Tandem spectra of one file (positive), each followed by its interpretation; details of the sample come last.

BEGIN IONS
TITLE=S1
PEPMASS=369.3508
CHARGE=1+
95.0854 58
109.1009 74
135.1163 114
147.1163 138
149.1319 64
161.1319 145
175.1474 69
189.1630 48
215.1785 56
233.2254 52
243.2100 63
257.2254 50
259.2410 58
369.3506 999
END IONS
Ion formula C27H45+; adduct and structure open. Eluted at 4444 s.
Peak formulas, by exact mass: 369.3506: C27H45+ precursor; 259.2410: C19H31+ loss of C8H14; 257.2254: C19H29+ loss of C8H16; 243.2100: C18H27+ loss of C9H18; 233.2254: C17H29+ loss of C10H16; 215.1785: C16H23+ loss of C11H22; 189.1630: C14H21+ loss of C13H24; 175.1474: C13H19+ loss of C14H26; 161.1319: C12H17+; 149.1319: C11H17+; 147.1163: C11H15+; 135.1163: C10H15+; 109.1009: C8H13+; 95.0854: C7H11+

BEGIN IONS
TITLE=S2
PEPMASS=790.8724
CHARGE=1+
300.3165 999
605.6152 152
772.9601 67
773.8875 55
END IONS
Unknown. Eluted at 4597 s.

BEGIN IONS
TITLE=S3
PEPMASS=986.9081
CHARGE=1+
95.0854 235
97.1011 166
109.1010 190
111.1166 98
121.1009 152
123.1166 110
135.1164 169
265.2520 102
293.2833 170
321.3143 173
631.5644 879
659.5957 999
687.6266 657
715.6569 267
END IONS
Lipid: TG 60:3 (C63H116O6, [M+NH4]+). Eluted at 4376 s.
Peak formulas, by exact mass: 715.6569: C47H87O4+; 687.6266: C45H83O4+; 659.5957: C43H79O4+; 631.5644: C41H75O4+; 321.3143: C22H41O+; 293.2833: C20H37O+; 265.2520: C18H33O+; 135.1164: C10H15+; 123.1166: C9H15+; 121.1009: C9H13+; 111.1166: C8H15+; 109.1010: C8H13+; 97.1011: C7H13+; 95.0854: C7H11+

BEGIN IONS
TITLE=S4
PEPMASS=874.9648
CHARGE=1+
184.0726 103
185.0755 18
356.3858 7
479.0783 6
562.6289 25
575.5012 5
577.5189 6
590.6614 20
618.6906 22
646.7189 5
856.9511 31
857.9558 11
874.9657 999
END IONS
No annotation. Eluted at 4506 s.

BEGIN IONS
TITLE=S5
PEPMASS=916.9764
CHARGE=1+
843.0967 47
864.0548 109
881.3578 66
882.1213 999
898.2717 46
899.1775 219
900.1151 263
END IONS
Not annotated. Eluted at 4404 s.

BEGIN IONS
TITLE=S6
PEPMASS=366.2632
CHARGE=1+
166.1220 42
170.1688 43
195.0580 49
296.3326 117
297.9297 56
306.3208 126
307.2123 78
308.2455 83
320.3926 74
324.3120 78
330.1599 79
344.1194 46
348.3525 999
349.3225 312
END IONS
Not annotated. Eluted at 4631 s.

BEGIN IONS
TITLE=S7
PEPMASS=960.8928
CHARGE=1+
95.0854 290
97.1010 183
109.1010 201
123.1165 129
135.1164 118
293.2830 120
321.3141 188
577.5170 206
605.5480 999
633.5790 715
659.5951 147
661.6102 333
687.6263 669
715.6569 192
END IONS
[M+NH4]+ of TG 58:2, C61H114O6 (rule-based lipid annotation). Eluted at 4373 s.
Peak formulas, by exact mass: 715.6569: C47H87O4+; 687.6263: C45H83O4+; 661.6102: C43H81O4+; 659.5951: C43H79O4+; 633.5790: C41H77O4+; 605.5480: C39H73O4+; 577.5170: C37H69O4+; 321.3141: C22H41O+; 293.2830: C20H37O+; 135.1164: C10H15+; 123.1165: C9H15+; 109.1010: C8H13+; 97.1010: C7H13+; 95.0854: C7H11+

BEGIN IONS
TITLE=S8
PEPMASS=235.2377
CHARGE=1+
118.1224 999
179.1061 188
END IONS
Ion formula C12H31N2O2+; adduct and structure open. Eluted at 4815 s.
Peak formulas, by exact mass: 118.1224: C6H16NO+ loss of C6H15NO

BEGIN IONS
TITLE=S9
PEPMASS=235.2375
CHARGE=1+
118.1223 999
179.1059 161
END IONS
Ion formula C12H31N2O2+; adduct and structure open. Eluted at 4750 s.
Peak formulas, by exact mass: 118.1223: C6H16NO+ loss of C6H15NO

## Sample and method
Species: Homo sapiens
Instrument: LTQ Orbitrap Velos
Time: 12 h
Treatment: mock infection (control)
Material: primary lung fibroblasts
Method: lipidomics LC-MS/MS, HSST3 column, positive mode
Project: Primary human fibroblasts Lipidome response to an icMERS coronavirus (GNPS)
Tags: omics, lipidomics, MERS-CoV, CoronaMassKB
